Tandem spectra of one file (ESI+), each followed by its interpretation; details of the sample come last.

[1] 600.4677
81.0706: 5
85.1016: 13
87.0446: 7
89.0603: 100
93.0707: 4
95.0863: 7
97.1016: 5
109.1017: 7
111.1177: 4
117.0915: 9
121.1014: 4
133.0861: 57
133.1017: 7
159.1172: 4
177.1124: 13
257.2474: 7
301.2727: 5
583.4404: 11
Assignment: Tentative: Polidocanol (C30H62O10, [M+NH4]+), CCCCCCCCCCCCOCCOCCOCCOCCOCCOCCOCCOCCOCCO, or a close isomer. Chain, branch and double-bond positions are not determined. RT = 650 s.
Peak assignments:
- 257.2474 C16H33O2+
- 177.1124 C8H17O4+
- 117.0915 C6H13O2+
- 89.0603 C4H9O2+
- 85.1016 C6H13+

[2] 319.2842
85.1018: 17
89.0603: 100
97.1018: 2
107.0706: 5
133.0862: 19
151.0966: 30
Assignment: C18H38O4, seen as [M+H]+. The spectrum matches Triethylene Glycol Monododecyl Ether, CCCCCCCCCCCCOCCOCCOCCO (MSI level 2). Chain isomers are possible. RT = 655 s.
Peak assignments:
- 151.0966 C6H15O4+
- 107.0706 C4H11O3+
- 97.1018 C7H13+
- 85.1018 C6H13+

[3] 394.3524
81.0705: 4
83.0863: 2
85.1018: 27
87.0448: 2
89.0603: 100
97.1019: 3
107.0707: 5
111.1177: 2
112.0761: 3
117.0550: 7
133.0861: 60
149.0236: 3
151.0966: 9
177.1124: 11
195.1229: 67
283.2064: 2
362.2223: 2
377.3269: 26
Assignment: C21H48NO5+; most likely C21H44O5 as [M+NH4]+. No structure assigned. Confidence 0.95. RT = 659 s.
Peak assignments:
- 377.3269 C21H45O5+ (loss of NH3)
- 195.1229 C8H19O5+
- 151.0966 C6H15O4+
- 117.0550 C5H9O3+
- 107.0707 C4H11O3+
- 85.1018 C6H13+
- 81.0705 C6H9+
Structure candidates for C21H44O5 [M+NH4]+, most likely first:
- 2-[2-[2-(2-tridecoxyethoxy)ethoxy]ethoxy]ethanol, CCCCCCCCCCCCCOCCOCCOCCOCCO (0.13)
- 2-[2-[2-(2-tridecan-7-yloxyethoxy)ethoxy]ethoxy]ethanol, CCCCCCC(CCCCCC)OCCOCCOCCOCCO (0.06)
- CCCCCCCCCCCC(C)OCCOCCOCCOCCO (in silico) (0.04)
- other (0.77)

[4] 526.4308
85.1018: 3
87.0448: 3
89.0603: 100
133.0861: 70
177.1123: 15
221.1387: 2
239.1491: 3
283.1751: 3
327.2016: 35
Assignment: C27H60NO8+; most likely C27H56O8 as [M+NH4]+. No structure assigned. Likely class: Organooxygen compounds. Confidence 0.99. RT = 659 s.
Peak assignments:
- 327.2016 C14H31O8+
Structure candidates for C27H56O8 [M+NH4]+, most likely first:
- CCCCCCCCCCCCCOCCOCCOCCOCCOCCOCCOCCO (0.19)
- CCCCCCCCCCCC(C)OCCOCCOCCOCCOCCOCCOCCO (in silico) (0.10)
- other (0.71)

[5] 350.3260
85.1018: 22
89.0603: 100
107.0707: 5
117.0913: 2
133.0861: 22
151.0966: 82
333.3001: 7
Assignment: C19H44NO4+; most likely C19H40O4 as [M+NH4]+. No structure assigned. Confidence 0.95. RT = 665 s.
Peak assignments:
- 333.3001 C19H41O4+ (loss of NH3)
- 151.0966 C6H15O4+
- 107.0707 C4H11O3+
- 85.1018 C6H13+
Structure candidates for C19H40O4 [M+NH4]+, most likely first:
- 2-[2-(2-tridecoxyethoxy)ethoxy]ethanol, CCCCCCCCCCCCCOCCOCCOCCO (0.54)
- 2-[2-[2-(11-methyldodecoxy)ethoxy]ethoxy]ethanol, CC(C)CCCCCCCCCCOCCOCCOCCO (0.07)
- other (0.39)

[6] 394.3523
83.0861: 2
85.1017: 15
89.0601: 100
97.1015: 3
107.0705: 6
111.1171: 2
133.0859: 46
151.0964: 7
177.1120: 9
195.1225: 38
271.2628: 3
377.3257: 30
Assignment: C21H48NO5+; most likely C21H44O5 as [M+NH4]+. No structure assigned. Confidence 0.95. RT = 666 s.
Peak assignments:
- 195.1225 C8H19O5+
- 151.0964 C6H15O4+
- 107.0705 C4H11O3+
- 85.1017 C6H13+
Structure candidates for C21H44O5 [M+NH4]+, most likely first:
- 2-[2-[2-(2-tridecoxyethoxy)ethoxy]ethoxy]ethanol, CCCCCCCCCCCCCOCCOCCOCCOCCO (0.13)
- 2-[2-[2-(2-tridecan-7-yloxyethoxy)ethoxy]ethoxy]ethanol, CCCCCCC(CCCCCC)OCCOCCOCCOCCO (0.06)
- CCCCCCCCCCCC(C)OCCOCCOCCOCCO (in silico) (0.04)
- other (0.77)

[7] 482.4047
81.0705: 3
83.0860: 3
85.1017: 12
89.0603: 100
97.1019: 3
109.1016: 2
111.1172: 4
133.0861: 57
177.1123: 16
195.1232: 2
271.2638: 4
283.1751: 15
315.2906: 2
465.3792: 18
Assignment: C25H56NO7+; most likely C25H52O7 as [M+NH4]+. No structure assigned. Confidence 0.98. RT = 667 s.
Peak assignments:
- 465.3792 C25H53O7+ (loss of NH3)
- 283.1751 C12H27O7+
- 85.1017 C6H13+
Structure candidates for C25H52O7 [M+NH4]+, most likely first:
- CCCCCCCCCCCCCOCCOCCOCCOCCOCCOCCO (0.30)
- CC(C)CCCCCCCCCCOCCOCCOCCOCCOCCOCCO (0.09)
- other (0.61)

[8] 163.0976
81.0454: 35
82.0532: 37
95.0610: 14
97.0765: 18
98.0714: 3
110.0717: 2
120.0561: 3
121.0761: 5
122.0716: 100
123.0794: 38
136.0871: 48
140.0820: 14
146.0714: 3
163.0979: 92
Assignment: The ion is C8H11N4+. Confidence 1.00. RT = 667 s.
Peak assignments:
- 163.0979 precursor
- 136.0871 C7H10N3+ (loss of HCN)
- 123.0794 C6H9N3+•
- 122.0716 C6H8N3+ (loss of C2H3N)
- 121.0761 C7H9N2+ (loss of CH2N2)
- 97.0765 C5H9N2+ (loss of C3H2N2)
- 95.0610 C5H7N2+ (loss of C3H4N2)
- 81.0454 C4H5N2+ (loss of C4H6N2)

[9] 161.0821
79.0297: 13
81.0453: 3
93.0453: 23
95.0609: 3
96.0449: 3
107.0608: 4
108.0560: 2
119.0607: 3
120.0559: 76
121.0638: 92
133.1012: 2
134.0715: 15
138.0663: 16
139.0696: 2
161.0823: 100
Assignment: The ion is C8H9N4+. Confidence 1.00. RT = 668 s.
Peak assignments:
- 161.0823 precursor
- 134.0715 C7H8N3+ (loss of HCN)
- 121.0638 C6H7N3+•
- 120.0559 C6H6N3+ (loss of C2H3N)
- 107.0608 C6H7N2+ (loss of C2H2N2)
- 93.0453 C5H5N2+ (loss of C3H4N2)
- 79.0297 C4H3N2+ (loss of C4H6N2)

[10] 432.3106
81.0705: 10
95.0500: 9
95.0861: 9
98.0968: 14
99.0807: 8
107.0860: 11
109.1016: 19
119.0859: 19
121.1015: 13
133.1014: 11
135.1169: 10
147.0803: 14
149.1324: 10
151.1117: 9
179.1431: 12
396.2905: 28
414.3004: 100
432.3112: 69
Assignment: Level 3: related to the [M+H-H2O]+ ion of 5-[2-(furan-3-yl)-2-hydroxyethyl]-1,5,6,8a-tetramethyl-decahydronaphthalene-1,2-diol, CC1CCC2(C)C(CCC(O)C2(C)O)C1(C)CC(O)c1ccoc1, with +C6H11NO (+113.0841 Da). Ion formula C26H42NO4+. The formula is firmer than the structure. RT = 669 s.
Peak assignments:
- 432.3112 precursor
- 414.3004 C26H40NO3+ (loss of H2O)
- 396.2905 C26H38NO2+ (loss of 2 H2O)
- 149.1324 C11H17+
- 147.0803 C10H11O+
- 135.1169 C10H15+
- 121.1015 C9H13+
- 119.0859 C9H11+
- 109.1016 C8H13+
- 107.0860 C8H11+
- 95.0861 C7H11+
- 95.0500 C6H7O+
- 81.0705 C6H9+

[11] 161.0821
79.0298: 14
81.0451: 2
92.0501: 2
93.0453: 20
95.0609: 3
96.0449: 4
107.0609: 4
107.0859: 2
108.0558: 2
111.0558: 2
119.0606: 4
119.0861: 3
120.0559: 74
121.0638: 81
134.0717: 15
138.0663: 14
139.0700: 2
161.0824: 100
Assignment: The ion is C8H9N4+. Confidence 1.00. RT = 675 s.
Peak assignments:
- 161.0824 precursor
- 134.0717 C7H8N3+ (loss of HCN)
- 121.0638 C6H7N3+•
- 120.0559 C6H6N3+ (loss of C2H3N)
- 119.0606 C7H7N2+ (loss of CH2N2)
- 107.0609 C6H7N2+ (loss of C2H2N2)
- 93.0453 C5H5N2+ (loss of C3H4N2)
- 79.0298 C4H3N2+ (loss of C4H6N2)

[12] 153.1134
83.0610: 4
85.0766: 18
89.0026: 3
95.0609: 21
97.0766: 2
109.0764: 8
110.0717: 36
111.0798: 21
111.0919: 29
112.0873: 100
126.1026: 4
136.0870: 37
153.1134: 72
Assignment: The ion is C7H13N4+. Confidence 1.00. RT = 675 s.
Peak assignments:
- 153.1134 precursor
- 136.0870 C7H10N3+ (loss of NH3)
- 126.1026 C6H12N3+ (loss of HCN)
- 112.0873 C5H10N3+ (loss of C2H3N)
- 111.0919 C6H11N2+ (loss of CH2N2)
- 110.0717 C5H8N3+ (loss of C2H5N)
- 109.0764 C6H9N2+ (loss of CH4N2)
- 95.0609 C5H7N2+ (loss of C2H6N2)
- 85.0766 C4H9N2+ (loss of C3H4N2)

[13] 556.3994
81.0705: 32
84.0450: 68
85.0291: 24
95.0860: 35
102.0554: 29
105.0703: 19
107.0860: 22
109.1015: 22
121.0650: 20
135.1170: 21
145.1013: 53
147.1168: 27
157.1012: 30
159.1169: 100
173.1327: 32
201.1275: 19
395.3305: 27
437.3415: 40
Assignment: The ion is C34H54NO5+. Confidence 0.99. RT = 676 s.
Peak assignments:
- 437.3415 C30H45O2+
- 395.3305 C28H43O+
- 201.1275 C14H17O+
- 173.1327 C13H17+
- 159.1169 C12H15+
- 147.1168 C11H15+
- 135.1170 C10H15+
- 121.0650 C8H9O+
- 109.1015 C8H13+
- 107.0860 C8H11+
- 105.0703 C8H9+
- 102.0554 C4H8NO2+
- 95.0860 C7H11+
- 85.0291 C4H5O2+
- 84.0450 C4H6NO+
- 81.0705 C6H9+

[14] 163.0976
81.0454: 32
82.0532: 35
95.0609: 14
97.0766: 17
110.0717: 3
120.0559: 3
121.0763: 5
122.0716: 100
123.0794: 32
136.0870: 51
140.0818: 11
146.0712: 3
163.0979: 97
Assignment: The ion is C8H11N4+. Confidence 1.00. RT = 681 s.
Peak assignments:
- 163.0979 precursor
- 136.0870 C7H10N3+ (loss of HCN)
- 123.0794 C6H9N3+•
- 122.0716 C6H8N3+ (loss of C2H3N)
- 121.0763 C7H9N2+ (loss of CH2N2)
- 97.0766 C5H9N2+ (loss of C3H2N2)
- 95.0609 C5H7N2+ (loss of C3H4N2)
- 81.0454 C4H5N2+ (loss of C4H6N2)

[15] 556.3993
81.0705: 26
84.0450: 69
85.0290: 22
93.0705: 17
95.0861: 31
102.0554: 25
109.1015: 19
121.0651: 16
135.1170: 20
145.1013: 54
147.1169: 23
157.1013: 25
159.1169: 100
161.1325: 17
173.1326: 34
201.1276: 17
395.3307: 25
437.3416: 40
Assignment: The ion is C34H54NO5+. Confidence 0.99. RT = 684 s.
Peak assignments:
- 437.3416 C30H45O2+
- 395.3307 C28H43O+
- 201.1276 C14H17O+
- 173.1326 C13H17+
- 161.1325 C12H17+
- 159.1169 C12H15+
- 147.1169 C11H15+
- 135.1170 C10H15+
- 121.0651 C8H9O+
- 109.1015 C8H13+
- 102.0554 C4H8NO2+
- 95.0861 C7H11+
- 93.0705 C7H9+
- 85.0290 C4H5O2+
- 84.0450 C4H6NO+
- 81.0705 C6H9+

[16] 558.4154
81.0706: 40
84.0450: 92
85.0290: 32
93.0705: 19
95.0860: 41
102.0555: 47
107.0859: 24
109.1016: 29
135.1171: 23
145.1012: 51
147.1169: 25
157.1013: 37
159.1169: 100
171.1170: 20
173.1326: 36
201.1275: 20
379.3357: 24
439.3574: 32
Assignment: The ion is C34H56NO5+. Confidence 0.96. RT = 686 s.
Peak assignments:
- 439.3574 C30H47O2+
- 379.3357 C28H43+
- 201.1275 C14H17O+
- 173.1326 C13H17+
- 171.1170 C13H15+
- 159.1169 C12H15+
- 147.1169 C11H15+
- 135.1171 C10H15+
- 109.1016 C8H13+
- 107.0859 C8H11+
- 102.0555 C4H8NO2+
- 95.0860 C7H11+
- 93.0705 C7H9+
- 85.0290 C4H5O2+
- 84.0450 C4H6NO+
- 81.0706 C6H9+

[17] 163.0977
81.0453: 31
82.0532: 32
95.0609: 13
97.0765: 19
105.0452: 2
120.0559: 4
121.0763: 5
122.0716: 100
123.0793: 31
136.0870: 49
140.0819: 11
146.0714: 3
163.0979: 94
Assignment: The ion is C8H11N4+. Confidence 1.00. RT = 687 s.
Peak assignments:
- 163.0979 precursor
- 136.0870 C7H10N3+ (loss of HCN)
- 123.0793 C6H9N3+•
- 122.0716 C6H8N3+ (loss of C2H3N)
- 121.0763 C7H9N2+ (loss of CH2N2)
- 97.0765 C5H9N2+ (loss of C3H2N2)
- 95.0609 C5H7N2+ (loss of C3H4N2)
- 81.0453 C4H5N2+ (loss of C4H6N2)

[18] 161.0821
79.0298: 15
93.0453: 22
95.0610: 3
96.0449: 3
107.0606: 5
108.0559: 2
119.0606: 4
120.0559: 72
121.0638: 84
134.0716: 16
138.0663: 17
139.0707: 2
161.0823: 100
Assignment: The ion is C8H9N4+. Confidence 1.00. RT = 689 s.
Peak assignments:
- 161.0823 precursor
- 134.0716 C7H8N3+ (loss of HCN)
- 121.0638 C6H7N3+•
- 120.0559 C6H6N3+ (loss of C2H3N)
- 119.0606 C7H7N2+ (loss of CH2N2)
- 107.0606 C6H7N2+ (loss of C2H2N2)
- 93.0453 C5H5N2+ (loss of C3H4N2)
- 79.0298 C4H3N2+ (loss of C4H6N2)

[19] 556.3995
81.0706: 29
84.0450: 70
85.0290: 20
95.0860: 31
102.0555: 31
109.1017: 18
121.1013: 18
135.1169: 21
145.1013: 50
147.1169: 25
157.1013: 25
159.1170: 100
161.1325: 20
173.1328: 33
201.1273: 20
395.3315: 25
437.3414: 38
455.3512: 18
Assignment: The ion is C34H54NO5+. Confidence 0.99. RT = 690 s.
Peak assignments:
- 437.3414 C30H45O2+
- 395.3315 C28H43O+
- 201.1273 C14H17O+
- 173.1328 C13H17+
- 161.1325 C12H17+
- 159.1170 C12H15+
- 147.1169 C11H15+
- 135.1169 C10H15+
- 121.1013 C9H13+
- 109.1017 C8H13+
- 102.0555 C4H8NO2+
- 95.0860 C7H11+
- 85.0290 C4H5O2+
- 84.0450 C4H6NO+
- 81.0706 C6H9+

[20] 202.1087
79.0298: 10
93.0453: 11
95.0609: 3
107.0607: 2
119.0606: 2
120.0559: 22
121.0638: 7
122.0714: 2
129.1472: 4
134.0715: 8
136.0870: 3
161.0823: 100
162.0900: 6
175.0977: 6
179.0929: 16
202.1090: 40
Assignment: The ion is C10H12N5+. Confidence 0.99. RT = 691 s.
Peak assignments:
- 202.1090 precursor
- 175.0977 C9H11N4+ (loss of HCN)
- 161.0823 C8H9N4+ (loss of C2H3N)
- 134.0715 C7H8N3+ (loss of C3H4N2)
- 120.0559 C6H6N3+ (loss of C4H6N2)
- 93.0453 C5H5N2+
- 79.0298 C4H3N2+

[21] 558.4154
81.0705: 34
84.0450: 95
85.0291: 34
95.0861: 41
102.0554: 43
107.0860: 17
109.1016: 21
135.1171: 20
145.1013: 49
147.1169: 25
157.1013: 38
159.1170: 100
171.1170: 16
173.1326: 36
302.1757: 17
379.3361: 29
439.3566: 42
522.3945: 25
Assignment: The ion is C34H56NO5+. Confidence 0.96. RT = 692 s.
Peak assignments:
- 522.3945 C34H52NO3+ (loss of 2 H2O)
- 379.3361 C28H43+
- 302.1757 C18H24NO3+
- 173.1326 C13H17+
- 171.1170 C13H15+
- 159.1170 C12H15+
- 147.1169 C11H15+
- 135.1171 C10H15+
- 109.1016 C8H13+
- 107.0860 C8H11+
- 102.0554 C4H8NO2+
- 95.0861 C7H11+
- 85.0291 C4H5O2+
- 84.0450 C4H6NO+
- 81.0705 C6H9+

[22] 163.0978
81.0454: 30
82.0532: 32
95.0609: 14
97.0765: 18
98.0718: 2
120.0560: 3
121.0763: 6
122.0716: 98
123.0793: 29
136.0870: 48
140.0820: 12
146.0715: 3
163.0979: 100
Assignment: The ion is C8H11N4+. Confidence 1.00. RT = 694 s.
Peak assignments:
- 163.0979 precursor
- 136.0870 C7H10N3+ (loss of HCN)
- 123.0793 C6H9N3+•
- 122.0716 C6H8N3+ (loss of C2H3N)
- 121.0763 C7H9N2+ (loss of CH2N2)
- 97.0765 C5H9N2+ (loss of C3H2N2)
- 95.0609 C5H7N2+ (loss of C3H4N2)
- 81.0454 C4H5N2+ (loss of C4H6N2)

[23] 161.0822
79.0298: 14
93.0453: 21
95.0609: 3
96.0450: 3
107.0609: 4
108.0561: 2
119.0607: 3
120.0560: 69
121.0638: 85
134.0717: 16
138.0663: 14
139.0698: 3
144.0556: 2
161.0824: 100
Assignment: The ion is C8H9N4+. Confidence 1.00. RT = 697 s.
Peak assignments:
- 161.0824 precursor
- 134.0717 C7H8N3+ (loss of HCN)
- 121.0638 C6H7N3+•
- 120.0560 C6H6N3+ (loss of C2H3N)
- 107.0609 C6H7N2+ (loss of C2H2N2)
- 93.0453 C5H5N2+ (loss of C3H4N2)
- 79.0298 C4H3N2+ (loss of C4H6N2)

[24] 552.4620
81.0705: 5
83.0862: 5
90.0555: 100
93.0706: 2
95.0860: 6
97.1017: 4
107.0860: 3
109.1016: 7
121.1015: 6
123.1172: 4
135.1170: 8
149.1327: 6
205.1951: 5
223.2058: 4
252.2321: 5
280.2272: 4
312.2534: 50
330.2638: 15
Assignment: The ion is C33H62NO5+. Confidence 1.00. RT = 697 s.
Peak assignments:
- 330.2638 C18H36NO4+
- 312.2534 C18H34NO3+
- 280.2272 C17H30NO2+
- 252.2321 C16H30NO+
- 223.2058 C15H27O+
- 205.1951 C15H25+
- 149.1327 C11H17+
- 135.1170 C10H15+
- 121.1015 C9H13+
- 109.1016 C8H13+
- 95.0860 C7H11+
- 90.0555 C3H8NO2+
- 83.0862 C6H11+
- 81.0705 C6H9+

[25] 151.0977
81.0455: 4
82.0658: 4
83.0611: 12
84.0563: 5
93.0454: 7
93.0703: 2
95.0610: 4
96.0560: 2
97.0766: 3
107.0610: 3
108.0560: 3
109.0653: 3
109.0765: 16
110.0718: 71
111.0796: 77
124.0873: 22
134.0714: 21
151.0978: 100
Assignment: The ion is C7H11N4+. Confidence 0.99. RT = 698 s.
Peak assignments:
- 151.0978 precursor
- 134.0714 C7H8N3+ (loss of NH3)
- 124.0873 C6H10N3+ (loss of HCN)
- 110.0718 C5H8N3+ (loss of C2H3N)
- 109.0765 C6H9N2+ (loss of CH2N2)
- 97.0766 C5H9N2+ (loss of C2H2N2)
- 95.0610 C5H7N2+ (loss of C2H4N2)
- 93.0454 C5H5N2+ (loss of C2H6N2)
- 84.0563 C3H6N3+ (loss of C4H5N)
- 83.0611 C4H7N2+ (loss of C3H4N2)
- 82.0658 C5H8N+ (loss of C2H3N3)
- 81.0455 C4H5N2+ (loss of C3H6N2)

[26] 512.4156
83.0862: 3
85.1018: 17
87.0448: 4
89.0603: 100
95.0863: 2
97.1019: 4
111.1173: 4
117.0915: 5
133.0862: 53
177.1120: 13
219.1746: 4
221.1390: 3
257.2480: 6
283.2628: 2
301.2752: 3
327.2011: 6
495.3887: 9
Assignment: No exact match. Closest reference: Polidocanol, CCCCCCCCCCCCOCCOCCOCCOCCOCCOCCOCCOCCOCCO ([M+NH4]+ 600.4681), shifted by -88.0524 (-C4H8O2). Likely C26H54O8, observed as [M+NH4]+. The formula is firmer than the structure. RT = 699 s.
Peak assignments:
- 327.2011 C14H31O8+
- 257.2480 C16H33O2+
- 221.1390 C10H21O5+
- 177.1120 C8H17O4+
- 117.0915 C6H13O2+
- 111.1173 C8H15+
- 97.1019 C7H13+
- 89.0603 C4H9O2+
- 87.0448 C4H7O2+
- 85.1018 C6H13+
- 83.0862 C6H11+

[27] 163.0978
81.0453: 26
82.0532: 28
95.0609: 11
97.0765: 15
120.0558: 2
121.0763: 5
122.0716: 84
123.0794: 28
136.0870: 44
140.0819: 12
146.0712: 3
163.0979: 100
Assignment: The ion is C8H11N4+. Confidence 1.00. RT = 700 s.
Peak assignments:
- 163.0979 precursor
- 146.0712 C8H8N3+ (loss of NH3)
- 136.0870 C7H10N3+ (loss of HCN)
- 123.0794 C6H9N3+•
- 122.0716 C6H8N3+ (loss of C2H3N)
- 121.0763 C7H9N2+ (loss of CH2N2)
- 97.0765 C5H9N2+ (loss of C3H2N2)
- 95.0609 C5H7N2+ (loss of C3H4N2)
- 81.0453 C4H5N2+ (loss of C4H6N2)

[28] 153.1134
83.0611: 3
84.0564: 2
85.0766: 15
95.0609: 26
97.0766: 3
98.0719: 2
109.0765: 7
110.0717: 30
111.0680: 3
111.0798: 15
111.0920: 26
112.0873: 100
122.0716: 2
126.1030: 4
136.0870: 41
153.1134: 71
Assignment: The ion is C7H13N4+. Confidence 1.00. RT = 702 s.
Peak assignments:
- 153.1134 precursor
- 136.0870 C7H10N3+ (loss of NH3)
- 112.0873 C5H10N3+ (loss of C2H3N)
- 111.0920 C6H11N2+ (loss of CH2N2)
- 110.0717 C5H8N3+ (loss of C2H5N)
- 109.0765 C6H9N2+ (loss of CH4N2)
- 95.0609 C5H7N2+ (loss of C2H6N2)
- 85.0766 C4H9N2+ (loss of C3H4N2)

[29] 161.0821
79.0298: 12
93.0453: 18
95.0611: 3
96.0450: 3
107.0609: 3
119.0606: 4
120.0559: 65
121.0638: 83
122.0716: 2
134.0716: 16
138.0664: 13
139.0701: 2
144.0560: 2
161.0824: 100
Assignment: The ion is C8H9N4+. Confidence 1.00. RT = 704 s.
Peak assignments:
- 161.0824 precursor
- 134.0716 C7H8N3+ (loss of HCN)
- 121.0638 C6H7N3+•
- 120.0559 C6H6N3+ (loss of C2H3N)
- 119.0606 C7H7N2+ (loss of CH2N2)
- 107.0609 C6H7N2+ (loss of C2H2N2)
- 93.0453 C5H5N2+ (loss of C3H4N2)
- 79.0298 C4H3N2+ (loss of C4H6N2)

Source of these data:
Source given for the study: environmental samples
Acquired on: Q Exactive
Preparation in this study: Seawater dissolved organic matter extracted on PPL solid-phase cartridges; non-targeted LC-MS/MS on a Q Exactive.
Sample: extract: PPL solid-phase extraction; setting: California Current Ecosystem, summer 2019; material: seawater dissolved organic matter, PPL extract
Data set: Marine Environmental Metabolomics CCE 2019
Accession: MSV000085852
